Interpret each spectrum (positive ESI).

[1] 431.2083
strong (>30%): 133.0655 [C9H9O+] 297.1339 [C15H21O6+] 431.2135
medium (5-30%): 119.0859 [C9H11+] 120.0897 135.0813 [C9H11O+] 151.0728 279.1244 281.1359 367.3050 395.2969 414.2035 [C24H30O6+•] 415.2179
weak (<5%): 280.1284 413.1908
Call: Ion C24H31O7+, likely [M+H]+ of C24H30O7; structure open. Estimated probability 0.96. Eluted at 0.7 min.

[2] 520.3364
strong (>30%): 184.0727 [C5H15NO4P+] 520.3381 [precursor]
medium (5-30%): 124.9998 [C2H6O4P+] 502.3293 [C26H49NO6P+ (H2O lost)]
Call: Composition C26H51NO7P+; not identified further. Class: Glycerophospholipids. Estimated probability 1.00. Eluted at 1.1 min.

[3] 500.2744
strong (>30%): 500.2740 [precursor]
medium (5-30%): 359.2576 [C23H35O3+] 441.2607 482.2644 [C25H41NO6P+ (H2O lost)]
weak (<5%): 62.0638 119.0875 131.0885 173.0262 216.0591 239.1608 267.2126 285.2223 [C20H29O+] 311.2636 328.2631 [C22H34NO+] 483.2379 483.2901 483.3479 483.3755 498.6838
Call: lysophosphatidylethanolamine; LPE 20:5; C25H42NO7P; [M+H]+. Eluted at 1.2 min.

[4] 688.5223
strong (>30%): 688.5179 [precursor]
medium (5-30%): 503.3041 [C22H47O12+]
weak (<5%): 89.0608 133.0866 [C6H13O3+] 177.1114 [C8H17O4+] 221.1380 [C10H21O5+] 459.2769 505.3511 629.3420 671.4951 [C34H71O12+ (NH3 lost)]
Call: Ion C34H74NO12+, likely [M+NH4]+ of C34H70O12; structure open. Estimated probability 0.97. Eluted at 1.5 min.
Structure candidates for C34H70O12 [M+NH4]+, most likely first: CCCCCCCCCCCCOCCOCCOCCOCCOCCOCCOCCOCCOCCOCCOCCO (0.15) | CCCCCCCCCCC(C)OCCOCCOCCOCCOCCOCCOCCOCCOCCOCCOCCO (in silico) (0.05) | something else (0.80)

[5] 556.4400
strong (>30%): 371.2281 [C16H35O9+] 556.4410 [precursor]
medium (5-30%): 133.0857 [C6H13O3+] 177.1122 [C8H17O4+] 498.3458 539.4142 [C28H59O9+ (NH3 lost)]
weak (<5%): 89.0613 184.0731 327.2002 [C14H31O8+] 497.3411 526.3041
Call: Ion C28H62NO9+, likely [M+NH4]+ of C28H58O9; structure open. Class: Organooxygen compounds. Estimated probability 0.99. Eluted at 1.6 min.
Structure candidates for C28H58O9 [M+NH4]+, most likely first: Octaethylene glycol monododecyl ether, CCCCCCCCCCCCOCCOCCOCCOCCOCCOCCOCCOCCO (0.48) | CCCCCCCCCCC(C)OCCOCCOCCOCCOCCOCCOCCOCCO (in silico) (0.05) | CC(C)CC(C)CC(CC(C)C)OCCOCCOCCOCCOCCOCCOCCOCCO (0.04) | something else (0.43)

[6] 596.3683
strong (>30%): 596.3720 [precursor]
medium (5-30%): 184.0724 [C5H15NO4P+] 496.3427 534.2835
weak (<5%): 104.1064 [C5H14NO+] 124.9999 [C2H6O4P+] 433.1836 478.2549 478.3217 480.2514 [C25H39NO6P+] 536.2889 578.3546
Call: Fragments are those of a lysophosphatidylcholine. Mass fits LPC 24:6, C32H54NO7P, as [M+H]+. Double-bond position and branching are not determined. Eluted at 1.6 min.

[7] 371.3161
strong (>30%): 129.0542 [C6H9O3+] 371.3134 [precursor]
medium (5-30%): 101.0600 [C5H9O2+] 111.0439 [C6H7O2+] 147.0659 [C6H11O4+] 241.1792 [C14H25O3+] 259.1893 [C14H27O4+]
weak (<5%): 57.0734 59.0633 71.0875 268.9754 355.0703
Call: Composition C22H43O4+; not identified further. Class: Fatty Acyls. Estimated probability 1.00. Eluted at 3.5 min.

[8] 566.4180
strong (>30%): 566.4169 [precursor]
medium (5-30%): 184.0721 [C9H12O4+•] 548.3835
weak (<5%): 104.1075 [C5H14NO+] 383.3510 [C24H47O3+] 468.1424 507.2448 548.4164 549.3361
Call: [M+H]+ of LPC 21:0, C29H60NO7P (rule-based lipid annotation). Branching and the place of the chain on the backbone are not determined. Eluted at 3.6 min.

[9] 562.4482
strong (>30%): 562.4498 [precursor]
medium (5-30%): 320.2247 [C16H34NO3S+] 334.2408 [C17H36NO3S+] 338.2355 [C16H36NO4S+] 352.2518 [C17H38NO4S+] 544.4407 [C31H62NO4S+ (H2O lost)]
weak (<5%): 102.1283 [C6H16N+] 124.0057 [C2H6NO3S+]
Call: Ion C31H64NO5S+, likely [M+H]+ of C31H63NO5S; structure open. Class: Fatty Acyls. Estimated probability 0.98. Eluted at 4.5 min.
Structure candidates for C31H63NO5S [M+H]+, most likely first: 3-hydroxy-2-(tetradecanoylamino)heptadecane-1-sulfonic acid, CCCCCCCCCCCCCCC(O)C(CS(=O)(=O)O)NC(=O)CCCCCCCCCCCCC (0.25) | 3-hydroxy-2-(pentadecanoylamino)hexadecane-1-sulfonic acid, CCCCCCCCCCCCCCC(=O)NC(CS(=O)(=O)O)C(O)CCCCCCCCCCCCC (0.16) | something else (0.59)

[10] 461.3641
strong (>30%): 443.3524 [C29H47O3+ (H2O lost)] 461.3626 [precursor]
medium (5-30%): 149.0596 [C9H9O2+] 177.0542 [C10H9O3+] 179.0710 [C10H11O3+] 419.3523 [C27H47O3+ (C2H2O lost)] 425.3400 [C29H45O2+ (2 H2O lost)]
Call: Composition C29H49O4+; not identified further. Class: Prenol lipids. Estimated probability 0.99. Eluted at 4.5 min.

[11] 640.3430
strong (>30%): 623.3161 [C34H48NaO9+ (NH3 lost)]
medium (5-30%): 336.1808 [C18H26NO5+] 454.1271 455.1295 [C22H24NaO9+] 510.1888 511.1917 [C26H32NaO9+] 566.2511 567.2540 [C30H40NaO9+ (C4H11N lost)] 622.3145 640.3426 [precursor]
weak (<5%): 337.1836
Call: Ion C34H51NNaO9+; neutral C34H51NO9, RDBE 10; structure open. Eluted at 4.8 min.

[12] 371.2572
strong (>30%): 353.2483 [C24H33O2+ (H2O lost)] 371.2591 [precursor]
medium (5-30%): 159.1163 [C12H15+] 253.1962 [C19H25+] 254.2033 [C19H26+•] 271.2048 [C19H27O+] 307.2434 [C23H31+ (CH2O2 + H2O lost)] 325.2539 [C23H33O+ (CH2O2 lost)] 335.2387 [C24H31O+ (2 H2O lost)]
weak (<5%): 145.1017 [C11H13+] 147.1168 [C11H15+] 199.1488 [C15H19+] 239.1769 341.2488 [C23H33O2+ (CH2O lost)]
Call: Composition C24H35O3+; not identified further. Class: Steroids and steroid derivatives. Estimated probability 0.99. Eluted at 4.9 min.

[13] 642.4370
strong (>30%): 625.4092 [C38H57O7+ (NH3 lost)] 642.4326 [precursor]
medium (5-30%): 105.0694 [C8H9+] 385.2939 [C22H41O5+] 505.3526 [C30H49O6+]
Call: Best ion formula, uncertain: C38H60NO7+. Estimated probability 0.51. Eluted at 5.0 min.

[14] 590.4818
strong (>30%): 352.2520 [C17H38NO4S+] 590.4822 [precursor]
medium (5-30%): 334.2395 [C17H36NO3S+] 348.2572 [C18H38NO3S+] 366.2669 [C18H40NO4S+] 572.4702 [C33H66NO4S+ (H2O lost)]
weak (<5%): 124.0071 [C2H6NO3S+]
Call: Composition C33H68NO5S+; not identified further. Class: Fatty Acyls. Estimated probability 1.00. Eluted at 5.2 min.

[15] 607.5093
strong (>30%): 590.4784 [C33H68NO5S+ (NH3 lost)]
medium (5-30%): 334.2420 [C17H36NO3S+] 348.2558 [C18H38NO3S+] 352.2510 [C17H38NO4S+] 366.2667 [C18H40NO4S+] 572.4688 [C33H66NO4S+ (H2O + NH3 lost)] 607.5052 [precursor]
Call: Ion C33H71N2O5S+, likely [M+NH4]+ of C33H67NO5S; structure open. Class: Fatty Acyls. Estimated probability 0.96. Eluted at 5.2 min.
Structure candidates for C33H67NO5S [M+NH4]+, most likely first: 3-hydroxy-2-(pentadecanoylamino)octadecane-1-sulfonic acid, CCCCCCCCCCCCCCCC(O)C(CS(=O)(=O)O)NC(=O)CCCCCCCCCCCCCC (0.30) | 2-(hexadecanoylamino)-3-hydroxyheptadecane-1-sulfonic acid, CCCCCCCCCCCCCCCC(=O)NC(CS(=O)(=O)O)C(O)CCCCCCCCCCCCCC (0.22) | CC(C)CCCCCCCCCCCCC(O)C(CS(=O)(=O)O)NC(=O)CCCCCCCCCCCC(C)C (0.06) | something else (0.42)

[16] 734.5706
strong (>30%): 734.5641 [precursor]
medium (5-30%): 184.0721 [C9H12O4+•] 554.5151 [C34H68NO4+] 572.5209 616.1745
weak (<5%): 282.2788 [C18H36NO+] 536.4996 617.1918 674.2238 676.5231
Call: Fragments are those of a phosphatidylcholine. Mass fits PC 32:0, C40H80NO8P, as [M+H]+. Sum composition; the individual chains are not resolved. Eluted at 5.7 min.

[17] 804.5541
strong (>30%): 804.5493 [precursor]
medium (5-30%): 184.0725 [C5H15NO4P+] 219.1740 [C15H23O+] 220.1771 221.1801
weak (<5%): 222.1827 621.4767 745.4648 787.5311 [C46H76O8P+ (NH3 lost)] 801.9849
Call: Level 3: PC 38:7 | C46H78NO8P | [M+H]+. Eluted at 5.7 min.

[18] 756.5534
strong (>30%): 756.5513 [precursor]
medium (5-30%): 184.0726 [C5H15NO4P+]
weak (<5%): 125.0000 [C2H6O4P+] 184.9618 494.3236 [C24H49NO7P+] 754.1404
Call: Lipid: PC 34:3 (C42H78NO8P, [M+H]+). Eluted at 5.7 min.

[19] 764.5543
strong (>30%): 764.5570 [precursor]
medium (5-30%): 184.0729 [C5H15NO4P+] 706.5591 725.5547 726.5622
weak (<5%): 542.4893 553.5095 579.5341 [C37H71O4+] 619.4638 620.4729 623.4919 666.4830 [C38H69NO6P+ (C6H10O lost)] 667.4860 [C42H68O4P+ (C2H11NO3 lost)] 703.5748 704.5742 705.5814 733.5396 756.5507
Call: ether phosphatidylcholine; PC O-36:6; C44H78NO7P; [M+H]+. Eluted at 5.9 min.

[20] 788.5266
strong (>30%): 313.2729 [C19H37O3+] 339.2871 577.5164 [C37H69O4+] 647.4987
medium (5-30%): 184.0723 478.3260 595.5318 [C37H71O5+] 729.4852 [C43H70O7P+ (C2H5NO lost)] 730.5906
weak (<5%): 515.3168
Call: Lipid: PE 40:8 (C45H74NO8P, [M+H]+). Eluted at 6.1 min.

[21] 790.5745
strong (>30%): 790.5715 [precursor]
medium (5-30%): 184.0730 [C5H15NO4P+] 649.5178
weak (<5%): 550.3302 [C30H49NO6P+]
Call: Lipid: PC O-38:7 (C46H80NO7P, [M+H]+). Eluted at 6.5 min.

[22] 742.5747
strong (>30%): 742.5713 [precursor]
medium (5-30%): 184.0733 [C5H15NO4P+] 601.5186 [C39H69O4+]
Call: Lipid PC O-34:3 (C42H80NO7P, [M+H]+); chains and positions are not fixed. Estimated probability 0.99. Eluted at 6.6 min.

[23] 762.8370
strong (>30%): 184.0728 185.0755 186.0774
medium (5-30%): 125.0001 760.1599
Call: No confident match or formula. Eluted at 6.7 min.

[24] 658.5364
strong (>30%): 339.2884 [C21H39O3+] 658.5389 [precursor]
medium (5-30%): 267.2120 [C20H27+] 285.2215 [C20H29O+] 311.2585 [C19H35O3+] 337.2741 [C21H37O3+] 359.2580 [C23H35O3+] 593.3755 623.5012 [C41H67O4+ (H2O + NH3 lost)] 641.5120 [C41H69O5+ (NH3 lost)]
weak (<5%): 201.1647 [C15H21+] 361.2732 [C23H37O3+]
Call: Lipid: DG 18:1_20:5 (C41H68O5, [M+NH4]+). Eluted at 7.3 min.

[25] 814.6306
strong (>30%): 814.6310 [precursor]
medium (5-30%): 184.0737 [C5H15NO4P+]
weak (<5%): 125.0000 [C2H6O4P+] 524.3721 [C26H55NO7P+] 812.0331
Call: Ion C46H89NO8P+, likely [M+H]+ of C46H88NO8P; structure open. Class: Glycerophospholipids. Estimated probability 1.00. Eluted at 7.4 min.

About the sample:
Organism or sample type: Mus musculus
Study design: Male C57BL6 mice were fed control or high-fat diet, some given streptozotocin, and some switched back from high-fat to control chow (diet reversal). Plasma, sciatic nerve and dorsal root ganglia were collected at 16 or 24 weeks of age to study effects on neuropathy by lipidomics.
Material: plasma
Strain: C57BL/6
Treatment: control diet
Time: 16 weeks of age
Dataset: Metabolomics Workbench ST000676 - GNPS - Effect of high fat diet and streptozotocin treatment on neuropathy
